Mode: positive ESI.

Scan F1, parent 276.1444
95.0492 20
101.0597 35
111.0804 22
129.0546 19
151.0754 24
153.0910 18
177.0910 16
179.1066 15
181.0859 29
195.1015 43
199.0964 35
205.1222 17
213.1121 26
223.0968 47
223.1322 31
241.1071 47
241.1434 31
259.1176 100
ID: Composition C12H22NO6+; not identified further. tR 231 s.
Peak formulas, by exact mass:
m/z 95.0492 C6H7O+ loss of C6H15NO5
m/z 101.0597 C5H9O2+ loss of C7H13NO4
m/z 111.0804 C7H11O+ loss of C5H11NO5
m/z 129.0546 C6H9O3+ loss of C6H13NO3
m/z 151.0754 C9H11O2+ loss of C3H11NO4
m/z 153.0910 C9H13O2+ loss of C3H9NO4
m/z 177.0910 C11H13O2+ loss of CH9NO4
m/z 179.1066 C11H15O2+ loss of CH7NO4
m/z 181.0859 C10H13O3+ loss of C2H9NO3
m/z 195.1015 C11H15O3+ loss of CH7NO3
m/z 199.0964 C10H15O4+ loss of C2H7NO2
m/z 213.1121 C11H17O4+ loss of CH5NO2
m/z 223.0968 C12H15O4+ loss of 2 H2O + NH3
m/z 241.1071 C12H17O5+ loss of H2O + NH3
m/z 259.1176 C12H19O6+ loss of NH3

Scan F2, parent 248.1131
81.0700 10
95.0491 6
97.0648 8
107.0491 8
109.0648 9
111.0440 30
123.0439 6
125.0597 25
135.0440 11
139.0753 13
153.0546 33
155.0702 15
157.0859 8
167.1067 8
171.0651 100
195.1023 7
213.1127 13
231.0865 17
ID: Ion C10H18NO6+, likely [M+NH4]+ of C10H14O6; structure open. tR 206 s.
Peak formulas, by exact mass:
m/z 81.0700 C6H9+ loss of C4H9NO6
m/z 95.0491 C6H7O+ loss of C4H11NO5
m/z 97.0648 C6H9O+ loss of C4H9NO5
m/z 107.0491 C7H7O+ loss of C3H11NO5
m/z 109.0648 C7H9O+ loss of C3H9NO5
m/z 111.0440 C6H7O2+ loss of C4H11NO4
m/z 123.0439 C7H7O2+ loss of C3H11NO4
m/z 125.0597 C7H9O2+ loss of C3H9NO4
m/z 135.0440 C8H7O2+ loss of C2H11NO4
m/z 139.0753 C8H11O2+ loss of C2H7NO4
m/z 153.0546 C8H9O3+ loss of C2H9NO3
m/z 155.0702 C8H11O3+ loss of C2H7NO3
m/z 157.0859 C8H13O3+ loss of C2H5NO3
m/z 171.0651 C8H11O4+ loss of C2H7NO2
m/z 231.0865 C10H15O6+ loss of NH3

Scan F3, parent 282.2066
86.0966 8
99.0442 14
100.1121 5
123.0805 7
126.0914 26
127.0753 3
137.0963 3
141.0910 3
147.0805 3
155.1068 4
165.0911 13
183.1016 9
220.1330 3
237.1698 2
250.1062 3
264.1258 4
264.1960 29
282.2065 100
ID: Composition C16H28NO3+; not identified further. tR 235 s.
Peak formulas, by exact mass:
m/z 86.0966 C5H12N+ loss of C11H16O3
m/z 99.0442 C5H7O2+ loss of C11H21NO
m/z 100.1121 C6H14N+ loss of C10H14O3
m/z 126.0914 C7H12NO+ loss of C9H16O2
m/z 127.0753 C7H11O2+ loss of C9H17NO
m/z 137.0963 C9H13O+ loss of C7H15NO2
m/z 141.0910 C8H13O2+ loss of C8H15NO
m/z 147.0805 C10H11O+ loss of C6H17NO2
m/z 155.1068 C9H15O2+ loss of C7H13NO
m/z 165.0911 C10H13O2+ loss of C6H15NO
m/z 183.1016 C10H15O3+ loss of C6H13N
m/z 220.1330 C13H18NO2+ loss of C3H10O
m/z 264.1960 C16H26NO2+ loss of H2O
m/z 282.2065 C16H28NO3+ precursor

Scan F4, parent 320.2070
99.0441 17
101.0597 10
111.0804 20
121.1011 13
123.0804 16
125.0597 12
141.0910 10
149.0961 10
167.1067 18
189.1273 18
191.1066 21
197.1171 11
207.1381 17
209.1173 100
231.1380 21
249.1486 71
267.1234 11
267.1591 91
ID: Ion C15H30NO6+, likely [M+NH4]+ of C15H26O6; structure open. tR 222 s.
Peak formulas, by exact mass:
m/z 99.0441 C5H7O2+
m/z 101.0597 C5H9O2+
m/z 111.0804 C7H11O+
m/z 125.0597 C7H9O2+ loss of C8H21NO4
m/z 141.0910 C8H13O2+ loss of C7H17NO4
m/z 167.1067 C10H15O2+ loss of C5H15NO4
m/z 189.1273 C13H17O+ loss of C2H13NO5
m/z 191.1066 C12H15O2+ loss of C3H15NO4
m/z 207.1381 C13H19O2+ loss of C2H11NO4
m/z 209.1173 C12H17O3+ loss of C3H13NO3
m/z 231.1380 C15H19O2+ loss of H11NO4
m/z 249.1486 C15H21O3+ loss of H9NO3
m/z 267.1591 C15H23O4+ loss of 2 H2O + NH3

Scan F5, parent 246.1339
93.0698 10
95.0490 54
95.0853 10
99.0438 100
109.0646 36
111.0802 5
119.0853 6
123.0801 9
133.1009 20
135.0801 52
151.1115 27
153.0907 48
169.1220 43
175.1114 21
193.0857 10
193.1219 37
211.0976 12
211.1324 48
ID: Ion C11H20NO5+, likely [M+NH4]+ of C11H16O5; structure open. tR 209 s.
Peak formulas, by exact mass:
m/z 93.0698 C7H9+ loss of C4H11NO5
m/z 95.0490 C6H7O+ loss of C5H13NO4
m/z 95.0853 C7H11+ loss of C4H9NO5
m/z 99.0438 C5H7O2+ loss of C6H13NO3
m/z 109.0646 C7H9O+ loss of C4H11NO4
m/z 111.0802 C7H11O+ loss of C4H9NO4
m/z 119.0853 C9H11+ loss of C2H9NO5
m/z 151.1115 C10H15O+ loss of CH5NO4
m/z 153.0907 C9H13O2+ loss of C2H7NO3
m/z 169.1220 C10H17O2+ loss of CH3NO3
m/z 193.0857 C11H13O3+ loss of 2 H2O + NH3

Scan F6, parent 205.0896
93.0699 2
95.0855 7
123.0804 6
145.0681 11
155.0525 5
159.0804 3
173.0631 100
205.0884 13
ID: Composition C9H17O3S+; not identified further. tR 229 s.
Peak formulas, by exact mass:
m/z 95.0855 C7H11+ loss of C2H6O3S
m/z 145.0681 C7H13OS+ loss of C2H4O2
m/z 155.0525 C8H11OS+ loss of CH6O2
m/z 173.0631 C8H13O2S+ loss of CH4O
m/z 205.0884 C9H17O3S+ precursor

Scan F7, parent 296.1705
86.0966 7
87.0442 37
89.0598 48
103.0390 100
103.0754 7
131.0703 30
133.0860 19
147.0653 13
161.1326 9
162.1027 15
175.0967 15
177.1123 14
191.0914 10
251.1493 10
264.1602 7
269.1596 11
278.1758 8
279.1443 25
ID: Composition C12H26NO7+; not identified further. tR 220 s.
Peak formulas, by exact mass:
m/z 87.0442 C4H7O2+
m/z 89.0598 C4H9O2+
m/z 103.0390 C4H7O3+ loss of C8H19NO4
m/z 103.0754 C5H11O2+ loss of C7H15NO5
m/z 131.0703 C6H11O3+ loss of C6H15NO4
m/z 147.0653 C6H11O4+ loss of C6H15NO3
m/z 175.0967 C8H15O4+ loss of C4H11NO3
m/z 177.1123 C8H17O4+ loss of C4H9NO3
m/z 191.0914 C8H15O5+ loss of C4H11NO2
m/z 251.1493 C11H23O6+ loss of CH3NO
m/z 269.1596 C11H25O7+ loss of HCN
m/z 279.1443 C12H23O7+ loss of NH3

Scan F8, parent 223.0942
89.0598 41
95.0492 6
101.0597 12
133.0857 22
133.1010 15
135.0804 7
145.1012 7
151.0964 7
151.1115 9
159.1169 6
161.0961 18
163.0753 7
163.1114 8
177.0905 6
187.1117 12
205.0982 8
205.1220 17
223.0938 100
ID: Ion C10H16NaO4+, likely [M+Na]+ of C10H16O4; structure open. Another ion of the same compound would help confirm this. tR 206 s.
Peak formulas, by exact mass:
m/z 89.0598 C4H9O2+ loss of C6H7NaO2
m/z 95.0492 C6H7O+ loss of C4H9NaO3
m/z 101.0597 C5H9O2+ loss of C5H7NaO2
m/z 151.0964 C6H15O4+ loss of C4HNa
m/z 163.0753 C10H11O2+ loss of H5NaO2
m/z 223.0938 C10H16NaO4+ precursor

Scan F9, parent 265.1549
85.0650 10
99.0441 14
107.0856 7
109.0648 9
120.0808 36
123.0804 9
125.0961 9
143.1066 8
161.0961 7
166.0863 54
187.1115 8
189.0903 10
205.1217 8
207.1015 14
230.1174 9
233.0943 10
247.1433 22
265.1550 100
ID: Composition C14H21N2O3+; not identified further. tR 207 s.
Peak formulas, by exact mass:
m/z 85.0650 C5H9O+ loss of C9H12N2O2
m/z 99.0441 C5H7O2+ loss of C9H14N2O
m/z 107.0856 C8H11+ loss of C6H10N2O3
m/z 109.0648 C7H9O+ loss of C7H12N2O2
m/z 120.0808 C8H10N+ loss of C6H11NO3
m/z 143.1066 C8H15O2+ loss of C6H6N2O
m/z 161.0961 C11H13O+ loss of C3H8N2O2
m/z 166.0863 C9H12NO2+ loss of C5H9NO
m/z 187.1115 C13H15O+ loss of CH6N2O2
m/z 189.0903 C12H13O2+ loss of C2H8N2O
m/z 205.1217 C13H17O2+ loss of CH4N2O
m/z 207.1015 C12H15O3+ loss of C2H6N2
m/z 230.1174 C14H16NO2+ loss of H2O + NH3
m/z 247.1433 C14H19N2O2+ loss of H2O
m/z 265.1550 C14H21N2O3+ precursor

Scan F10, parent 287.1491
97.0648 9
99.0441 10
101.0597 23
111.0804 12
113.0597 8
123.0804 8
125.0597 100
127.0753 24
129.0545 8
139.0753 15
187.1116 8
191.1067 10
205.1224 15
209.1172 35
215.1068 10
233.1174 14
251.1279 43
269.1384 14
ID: Ion C14H23O6+, likely [M+H]+ of C14H22O6; structure open. tR 209 s.
Peak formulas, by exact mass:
m/z 97.0648 C6H9O+ loss of C8H14O5
m/z 99.0441 C5H7O2+ loss of C9H16O4
m/z 101.0597 C5H9O2+ loss of C9H14O4
m/z 111.0804 C7H11O+ loss of C7H12O5
m/z 113.0597 C6H9O2+ loss of C8H14O4
m/z 125.0597 C7H9O2+ loss of C7H14O4
m/z 127.0753 C7H11O2+ loss of C7H12O4
m/z 129.0545 C6H9O3+ loss of C8H14O3
m/z 139.0753 C8H11O2+ loss of C6H12O4
m/z 187.1116 C13H15O+ loss of CH8O5
m/z 191.1067 C12H15O2+ loss of C2H8O4
m/z 205.1224 C13H17O2+ loss of CH6O4
m/z 209.1172 C12H17O3+ loss of C2H6O3
m/z 215.1068 C14H15O2+ loss of H8O4
m/z 233.1174 C14H17O3+ loss of 3 H2O
m/z 251.1279 C14H19O4+ loss of 2 H2O
m/z 269.1384 C14H21O5+ loss of H2O

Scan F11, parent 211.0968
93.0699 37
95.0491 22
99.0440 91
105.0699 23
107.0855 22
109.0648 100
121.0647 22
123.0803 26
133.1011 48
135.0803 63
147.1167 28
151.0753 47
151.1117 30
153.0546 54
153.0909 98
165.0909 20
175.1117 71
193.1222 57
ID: Composition C11H15O4+; not identified further. tR 226 s.
Peak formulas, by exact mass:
m/z 93.0699 C7H9+ loss of C4H6O4
m/z 95.0491 C6H7O+ loss of C5H8O3
m/z 99.0440 C5H7O2+ loss of C6H8O2
m/z 105.0699 C8H9+ loss of C3H6O4
m/z 107.0855 C8H11+ loss of C3H4O4
m/z 109.0648 C7H9O+ loss of C4H6O3
m/z 121.0647 C8H9O+ loss of C3H6O3
m/z 151.0753 C9H11O2+ loss of C2H4O2
m/z 153.0546 C8H9O3+ loss of C3H6O
m/z 153.0909 C9H13O2+ loss of C2H2O2
m/z 165.0909 C10H13O2+ loss of CH2O2

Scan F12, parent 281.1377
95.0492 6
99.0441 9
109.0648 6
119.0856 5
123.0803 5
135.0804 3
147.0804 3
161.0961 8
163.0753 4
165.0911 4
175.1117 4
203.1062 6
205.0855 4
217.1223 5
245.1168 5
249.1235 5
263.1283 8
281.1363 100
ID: Unknown. tR 235 s.

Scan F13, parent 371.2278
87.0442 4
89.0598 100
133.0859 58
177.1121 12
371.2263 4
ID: Composition C16H35O9+; not identified further. Likely class: Organooxygen compounds. tR 216 s.
Peak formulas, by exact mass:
m/z 87.0442 C4H7O2+
m/z 89.0598 C4H9O2+
m/z 177.1121 C8H17O4+ loss of C8H18O5
m/z 371.2263 C16H35O9+ precursor

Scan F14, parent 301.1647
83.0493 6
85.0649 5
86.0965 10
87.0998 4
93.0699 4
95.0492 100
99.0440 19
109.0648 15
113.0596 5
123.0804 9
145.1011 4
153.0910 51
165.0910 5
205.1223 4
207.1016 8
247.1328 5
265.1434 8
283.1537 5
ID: Ion C15H25O6+, likely [M+H]+ of C15H24O6; structure open. tR 213 s.
Peak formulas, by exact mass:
m/z 83.0493 C5H7O+
m/z 85.0649 C5H9O+
m/z 95.0492 C6H7O+
m/z 99.0440 C5H7O2+
m/z 109.0648 C7H9O+ loss of C8H16O5
m/z 113.0596 C6H9O2+ loss of C9H16O4
m/z 153.0910 C9H13O2+ loss of C6H12O4
m/z 165.0910 C10H13O2+ loss of C5H12O4
m/z 207.1016 C12H15O3+ loss of C3H10O3
m/z 247.1328 C15H19O3+ loss of 3 H2O
m/z 265.1434 C15H21O4+ loss of 2 H2O
m/z 283.1537 C15H23O5+ loss of H2O

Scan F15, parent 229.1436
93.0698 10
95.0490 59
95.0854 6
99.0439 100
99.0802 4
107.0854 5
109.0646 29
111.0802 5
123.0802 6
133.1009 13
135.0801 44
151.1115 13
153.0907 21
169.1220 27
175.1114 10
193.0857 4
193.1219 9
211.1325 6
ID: Ion C12H21O4+, likely [M+H]+ of C12H20O4; structure open. tR 209 s.
Peak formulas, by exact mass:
m/z 93.0698 C7H9+ loss of C5H12O4
m/z 95.0490 C6H7O+ loss of C6H14O3
m/z 95.0854 C7H11+ loss of C5H10O4
m/z 99.0439 C5H7O2+ loss of C7H14O2
m/z 107.0854 C8H11+ loss of C4H10O4
m/z 109.0646 C7H9O+ loss of C5H12O3
m/z 111.0802 C7H11O+ loss of C5H10O3
m/z 151.1115 C10H15O+ loss of C2H6O3
m/z 153.0907 C9H13O2+ loss of C3H8O2
m/z 169.1220 C10H17O2+ loss of C2H4O2
m/z 175.1114 C12H15O+ loss of 3 H2O
m/z 193.1219 C12H17O2+ loss of 2 H2O
m/z 211.1325 C12H19O3+ loss of H2O

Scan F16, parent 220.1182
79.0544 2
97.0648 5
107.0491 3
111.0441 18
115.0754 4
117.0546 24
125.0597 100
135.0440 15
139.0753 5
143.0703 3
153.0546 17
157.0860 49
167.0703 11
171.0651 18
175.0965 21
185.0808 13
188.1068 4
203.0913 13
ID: Composition C9H18NO5+; not identified further. tR 225 s.
Peak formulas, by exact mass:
m/z 97.0648 C6H9O+ loss of C3H9NO4
m/z 111.0441 C6H7O2+ loss of C3H11NO3
m/z 115.0754 C6H11O2+ loss of C3H7NO3
m/z 117.0546 C5H9O3+ loss of C4H9NO2
m/z 125.0597 C7H9O2+ loss of C2H9NO3
m/z 135.0440 C8H7O2+ loss of CH11NO3
m/z 139.0753 C8H11O2+ loss of CH7NO3
m/z 153.0546 C8H9O3+ loss of CH9NO2
m/z 157.0860 C8H13O3+ loss of CH5NO2
m/z 167.0703 C9H11O3+ loss of 2 H2O + NH3
m/z 171.0651 C8H11O4+ loss of CH7NO
m/z 175.0965 C8H15O4+ loss of CH3NO
m/z 185.0808 C9H13O4+ loss of H2O + NH3
m/z 203.0913 C9H15O5+ loss of NH3

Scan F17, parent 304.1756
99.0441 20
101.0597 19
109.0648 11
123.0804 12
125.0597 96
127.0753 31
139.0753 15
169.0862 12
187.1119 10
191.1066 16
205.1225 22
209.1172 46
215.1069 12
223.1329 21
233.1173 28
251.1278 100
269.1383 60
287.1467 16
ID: Composition C14H26NO6+; not identified further. tR 216 s.
Peak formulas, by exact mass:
m/z 99.0441 C5H7O2+
m/z 101.0597 C5H9O2+
m/z 109.0648 C7H9O+ loss of C7H17NO5
m/z 125.0597 C7H9O2+ loss of C7H17NO4
m/z 127.0753 C7H11O2+ loss of C7H15NO4
m/z 139.0753 C8H11O2+ loss of C6H15NO4
m/z 169.0862 C9H13O3+ loss of C5H13NO3
m/z 187.1119 C13H15O+ loss of CH11NO5
m/z 191.1066 C12H15O2+ loss of C2H11NO4
m/z 205.1225 C13H17O2+ loss of CH9NO4
m/z 209.1172 C12H17O3+ loss of C2H9NO3
m/z 215.1069 C14H15O2+ loss of H11NO4
m/z 223.1329 C13H19O3+ loss of CH7NO3
m/z 233.1173 C14H17O3+ loss of H9NO3
m/z 251.1278 C14H19O4+ loss of 2 H2O + NH3
m/z 269.1383 C14H21O5+ loss of H2O + NH3

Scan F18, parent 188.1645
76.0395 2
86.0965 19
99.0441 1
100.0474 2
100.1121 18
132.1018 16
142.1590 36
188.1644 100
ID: Ion C10H22NO2+, likely [M+H]+ of C10H21NO2; structure open. Likely class: Carboxylic acids and derivatives. tR 211 s.
Possible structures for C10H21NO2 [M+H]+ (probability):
2-(dibutylamino)acetic acid, CCCCN(CCCC)CC(=O)O, p=0.36
something else, p=0.64
Peak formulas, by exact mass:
m/z 76.0395 C2H6NO2+ loss of C8H16
m/z 86.0965 C5H12N+ loss of C5H10O2
m/z 99.0441 C5H7O2+ loss of C5H15N
m/z 100.1121 C6H14N+ loss of C4H8O2
m/z 132.1018 C6H14NO2+ loss of C4H8
m/z 142.1590 C9H20N+ loss of CH2O2
m/z 188.1644 C10H22NO2+ precursor

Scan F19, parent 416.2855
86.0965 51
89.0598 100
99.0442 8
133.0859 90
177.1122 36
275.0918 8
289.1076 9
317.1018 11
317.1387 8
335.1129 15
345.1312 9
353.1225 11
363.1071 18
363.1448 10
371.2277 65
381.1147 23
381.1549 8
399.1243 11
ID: Composition C18H42NO9+; not identified further. Likely class: Organooxygen compounds. tR 217 s.
Peak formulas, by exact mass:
m/z 89.0598 C4H9O2+
m/z 99.0442 C5H7O2+
m/z 177.1122 C8H17O4+
m/z 371.2277 C16H35O9+ loss of C2H7N

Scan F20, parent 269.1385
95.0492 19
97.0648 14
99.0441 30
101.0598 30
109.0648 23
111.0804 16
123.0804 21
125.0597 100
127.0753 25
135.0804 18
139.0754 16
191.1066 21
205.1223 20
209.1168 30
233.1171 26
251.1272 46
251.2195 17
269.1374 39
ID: Composition C14H21O5+; not identified further. tR 209 s.
Peak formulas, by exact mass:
m/z 95.0492 C6H7O+ loss of C8H14O4
m/z 97.0648 C6H9O+ loss of C8H12O4
m/z 99.0441 C5H7O2+ loss of C9H14O3
m/z 101.0598 C5H9O2+ loss of C9H12O3
m/z 109.0648 C7H9O+ loss of C7H12O4
m/z 111.0804 C7H11O+ loss of C7H10O4
m/z 125.0597 C7H9O2+ loss of C7H12O3
m/z 127.0753 C7H11O2+ loss of C7H10O3
m/z 139.0754 C8H11O2+ loss of C6H10O3
m/z 191.1066 C12H15O2+ loss of C2H6O3
m/z 205.1223 C13H17O2+ loss of CH2O2 + H2O
m/z 209.1168 C12H17O3+ loss of C2H4O2
m/z 233.1171 C14H17O3+ loss of 2 H2O
m/z 251.1272 C14H19O4+ loss of H2O
m/z 269.1374 C14H21O5+ precursor

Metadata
Source given for the study: environmental samples
Acquired on: Q Exactive
Preparation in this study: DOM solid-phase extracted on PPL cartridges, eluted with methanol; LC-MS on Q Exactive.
Extract: PPL solid-phase extraction, methanol
Setting: water depth 10 m
Material: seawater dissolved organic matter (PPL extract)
Data set: DOM - Patagonia Fjord
